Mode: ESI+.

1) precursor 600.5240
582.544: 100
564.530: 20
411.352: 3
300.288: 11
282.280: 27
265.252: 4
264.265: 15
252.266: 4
Unassigned. Elutes at 685 s.

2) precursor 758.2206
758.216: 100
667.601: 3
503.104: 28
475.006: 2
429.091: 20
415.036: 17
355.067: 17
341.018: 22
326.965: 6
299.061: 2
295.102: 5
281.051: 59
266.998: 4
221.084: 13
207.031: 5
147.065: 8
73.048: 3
Not annotated. Elutes at 698 s.

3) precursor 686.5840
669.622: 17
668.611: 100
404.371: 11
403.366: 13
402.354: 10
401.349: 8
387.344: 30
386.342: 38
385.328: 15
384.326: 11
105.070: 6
Unknown. Elutes at 695 s.

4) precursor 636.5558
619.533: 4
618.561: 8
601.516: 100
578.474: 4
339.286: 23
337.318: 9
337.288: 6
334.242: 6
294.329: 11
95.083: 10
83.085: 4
C39H74NO5+; most likely C39H70O5 as [M+NH4]+. No structure assigned. Class: Glycerolipids. (p = 0.93). Elutes at 683 s.
Peak assignments: 619.533 C39H71O5+ loss of NH3; 601.516 C39H69O4+ loss of H2O + NH3; 337.288 C25H37+; 83.085 C6H11+

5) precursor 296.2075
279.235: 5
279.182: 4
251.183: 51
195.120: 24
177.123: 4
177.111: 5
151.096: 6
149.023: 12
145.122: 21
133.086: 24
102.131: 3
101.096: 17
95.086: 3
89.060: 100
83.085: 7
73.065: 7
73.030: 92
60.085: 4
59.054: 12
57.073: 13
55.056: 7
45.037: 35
C13H30NO6+; most likely C13H26O6 as [M+NH4]+. No structure assigned. (p = 0.92). Elutes at 709 s.
Peak assignments: 251.183 C12H27O5+ loss of CH3NO; 177.111 C8H17O4+; 151.096 C6H15O4+; 145.122 C8H17O2+; 133.086 C6H13O3+; 101.096 C6H13O+; 89.060 C4H9O2+; 83.085 C6H11+; 73.065 C4H9O+
Possible structures for C13H26O6 [M+NH4]+ (probability): CCCCOCCOCCOCCOCCOC=O (in silico) 22%; not listed 78%

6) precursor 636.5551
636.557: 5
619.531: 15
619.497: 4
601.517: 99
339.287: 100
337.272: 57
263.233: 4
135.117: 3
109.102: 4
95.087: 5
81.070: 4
Fragments are those of a diacylglycerol. Mass fits DG 18:1_18:2, C39H70O5, as [M+NH4]+. Chain lengths come from the fragments; sn-positions and double-bond positions are open. Elutes at 689 s.
Peak assignments: 636.557 C39H74NO5+ precursor; 619.531 C39H71O5+ loss of NH3; 601.517 C39H69O4+ loss of H2O + NH3; 339.287 C21H39O3+; 337.272 C21H37O3+; 95.087 C7H11+

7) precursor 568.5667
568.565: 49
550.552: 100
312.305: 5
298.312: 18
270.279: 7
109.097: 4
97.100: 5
Composition C36H74NO3+; not identified further. (p = 1.00). Elutes at 710 s.
Peak assignments: 568.565 C36H74NO3+ precursor; 550.552 C36H72NO2+ loss of H2O; 298.312 C19H40NO+; 270.279 C17H36NO+; 97.100 C7H13+

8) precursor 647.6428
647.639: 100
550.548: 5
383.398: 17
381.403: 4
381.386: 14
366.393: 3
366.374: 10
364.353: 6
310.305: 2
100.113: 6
C42H83N2O2+; most likely C42H82N2O2 as [M+H]+. No structure assigned. (p = 0.93). Elutes at 711 s.
Peak assignments: 647.639 C42H83N2O2+ precursor; 383.398 C24H51N2O+; 381.386 C24H49N2O+; 366.374 C24H48NO+; 100.113 C6H14N+
Possible structures for C42H82N2O2 [M+H]+ (probability): CCCCCCCCC=CCCCCCCCC(=O)NCCCCC(C)NC(=O)CCCCCCCCCCCCCCCCC 20%; CCCCCCCCC=CCCCCCCCC(=O)NCCCCCCNC(=O)CCCCCCCCCCCCCCCCC (in silico) 13%; not listed 67%

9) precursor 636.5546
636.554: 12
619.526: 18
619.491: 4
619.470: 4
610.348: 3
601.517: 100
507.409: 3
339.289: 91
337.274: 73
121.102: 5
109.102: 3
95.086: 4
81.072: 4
Level 3: DG 18:1_18:2 | C39H70O5 | [M+NH4]+. Elutes at 692 s.
Peak assignments: 636.554 C39H74NO5+ precursor; 619.526 C39H71O5+ loss of NH3; 601.517 C39H69O4+ loss of H2O + NH3; 339.289 C21H39O3+; 337.274 C21H37O3+; 121.102 C9H13+

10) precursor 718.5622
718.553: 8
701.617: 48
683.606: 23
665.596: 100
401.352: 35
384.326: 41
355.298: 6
No confident match or formula. Elutes at 718 s.

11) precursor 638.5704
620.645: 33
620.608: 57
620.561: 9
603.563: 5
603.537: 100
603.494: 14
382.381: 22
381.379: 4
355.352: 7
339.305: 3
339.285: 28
Lipid: DG 18:1_18:1 (C39H72O5, [M+NH4]+). Chain lengths come from the fragments; sn-positions and double-bond positions are open. Elutes at 713 s.
Peak assignments: 620.561 C39H74NO4+ loss of H2O; 603.537 C39H71O4+ loss of H2O + NH3

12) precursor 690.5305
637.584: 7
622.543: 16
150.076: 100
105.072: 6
No confident match or formula. Elutes at 689 s.

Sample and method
Source given for the study: unidentified soil organisms
Acquired on: TripleTOF 5600
Sample metadata: method: positive mode, TripleTOF 5600; material: soil
Data set: Nitrogen deposition soil samples
